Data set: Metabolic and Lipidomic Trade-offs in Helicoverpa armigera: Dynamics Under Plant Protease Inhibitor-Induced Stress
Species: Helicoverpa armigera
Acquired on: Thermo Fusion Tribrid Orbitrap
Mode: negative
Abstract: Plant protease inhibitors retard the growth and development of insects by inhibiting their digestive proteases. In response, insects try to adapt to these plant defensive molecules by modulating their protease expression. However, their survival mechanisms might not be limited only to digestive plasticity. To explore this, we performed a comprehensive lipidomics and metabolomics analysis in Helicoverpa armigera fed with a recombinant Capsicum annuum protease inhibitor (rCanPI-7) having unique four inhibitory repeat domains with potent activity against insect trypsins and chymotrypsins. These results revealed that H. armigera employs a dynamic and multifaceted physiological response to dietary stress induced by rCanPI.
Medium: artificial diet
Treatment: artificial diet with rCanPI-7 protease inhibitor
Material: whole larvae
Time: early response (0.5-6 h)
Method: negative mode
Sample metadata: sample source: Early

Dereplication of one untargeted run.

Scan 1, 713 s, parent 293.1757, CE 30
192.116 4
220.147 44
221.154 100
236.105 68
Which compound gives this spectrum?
The ion is best explained as C17H25O4-.
Peak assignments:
220.147 C14H20O2-•
221.154 C14H21O2-
236.105 C13H16O4-•

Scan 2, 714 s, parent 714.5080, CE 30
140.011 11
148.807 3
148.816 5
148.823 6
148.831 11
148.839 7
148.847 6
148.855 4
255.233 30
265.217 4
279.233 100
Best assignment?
Lipid: PE 16:0_18:2 (C39H74NO8P, [M-H]-).
Peak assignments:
140.011 C2H7NO4P-
255.233 C16H31O2-
265.217 C17H29O2-
279.233 C18H31O2-

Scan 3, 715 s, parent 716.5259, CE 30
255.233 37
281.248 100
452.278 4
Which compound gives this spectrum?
Level 3: PE 16:0_18:1 | C39H76NO8P | [M-H]-.
Peak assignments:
255.233 C16H31O2-
281.248 C18H33O2-
452.278 C21H43NO7P-

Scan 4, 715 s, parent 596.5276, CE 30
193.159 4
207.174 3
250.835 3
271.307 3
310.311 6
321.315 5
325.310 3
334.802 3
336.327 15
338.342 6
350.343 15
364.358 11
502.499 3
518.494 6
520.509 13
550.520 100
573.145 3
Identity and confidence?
The ion is C36H70NO5-.
Peak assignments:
193.159 C13H21O-
310.311 C20H40NO-
321.315 C22H41O-
336.327 C22H42NO-
338.342 C22H44NO-
350.343 C23H44NO-
364.358 C24H46NO-
518.494 C34H64NO2-
520.509 C34H66NO2-
550.520 C35H68NO3-

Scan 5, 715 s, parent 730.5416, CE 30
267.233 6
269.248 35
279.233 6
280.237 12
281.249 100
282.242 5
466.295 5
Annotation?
[M-H]- of PE 17:0_18:1, C40H78NO8P (rule-based lipid annotation). Double-bond positions are not determined.
Peak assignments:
267.233 C17H31O2-
269.248 C17H33O2-
279.233 C18H31O2-
281.249 C18H33O2-
466.295 C22H45NO7P-

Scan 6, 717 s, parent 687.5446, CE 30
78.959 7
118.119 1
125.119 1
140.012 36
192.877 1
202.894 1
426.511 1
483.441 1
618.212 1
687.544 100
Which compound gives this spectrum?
Likely formula C38H77N2O6P ([M-H]-, ion C38H76N2O6P-).
Peak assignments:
78.959 O3P-
140.012 C2H7NO4P-
687.544 C38H76N2O6P- (precursor)

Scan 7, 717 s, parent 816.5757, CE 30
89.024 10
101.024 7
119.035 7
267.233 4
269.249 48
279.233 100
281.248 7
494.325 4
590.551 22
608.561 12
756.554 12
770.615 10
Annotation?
PC 17:0_18:2, C43H82NO8P, [M+HCOO]-; phosphatidylcholine by its class-specific fragments.
Peak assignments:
89.024 C3H5O3-
101.024 C4H5O3-
119.035 C4H7O4-
267.233 C17H31O2-
269.249 C17H33O2-
279.233 C18H31O2-
281.248 C18H33O2-
590.551 C38H72NO3-
608.561 C38H74NO4-
756.554 C42H79NO8P-

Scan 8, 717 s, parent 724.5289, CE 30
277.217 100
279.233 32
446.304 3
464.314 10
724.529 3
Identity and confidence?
Lipid PE O-36:4 (C41H76NO7P, [M-H]-); chains and positions are not fixed.
Peak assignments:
277.217 C18H29O2-
279.233 C18H31O2-
464.314 C23H47NO6P-
724.529 C41H75NO7P- (precursor)

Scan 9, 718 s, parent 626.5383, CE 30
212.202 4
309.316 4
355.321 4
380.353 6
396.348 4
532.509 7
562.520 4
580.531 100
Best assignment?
The ion is C37H72NO6-.
Peak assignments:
380.353 C24H46NO2-
532.509 C35H66NO2-
580.531 C36H70NO4-

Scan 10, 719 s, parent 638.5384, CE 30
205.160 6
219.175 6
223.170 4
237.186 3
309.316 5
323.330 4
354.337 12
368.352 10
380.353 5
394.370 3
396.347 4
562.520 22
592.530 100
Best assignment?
The ion is C38H72NO6-. Likely class: Fatty Acyls.
Peak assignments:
205.160 C14H21O-
219.175 C15H23O-
309.316 C21H41O-
354.337 C22H44NO2-
368.352 C23H46NO2-
380.353 C24H46NO2-
562.520 C36H68NO3-
592.530 C37H70NO4-

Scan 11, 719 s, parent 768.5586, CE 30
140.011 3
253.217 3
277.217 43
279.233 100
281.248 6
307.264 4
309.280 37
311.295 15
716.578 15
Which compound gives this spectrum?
phosphatidylethanolamine; PE 38:3; C43H80NO8P; [M-H]-. Sum composition; the individual chains are not resolved.
Peak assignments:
277.217 C18H29O2-
279.233 C18H31O2-
281.248 C18H33O2-
307.264 C20H35O2-
309.280 C20H37O2-
311.295 C20H39O2-

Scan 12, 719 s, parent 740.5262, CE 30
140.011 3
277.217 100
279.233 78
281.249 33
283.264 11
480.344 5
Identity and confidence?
[M-H]- of PE 18:1_18:2, C41H76NO8P (rule-based lipid annotation). Chain lengths come from the fragments; sn-positions and double-bond positions are open.
Peak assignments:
277.217 C18H29O2-
279.233 C18H31O2-
281.249 C18H33O2-
283.264 C18H35O2-
480.344 C24H51NO6P-
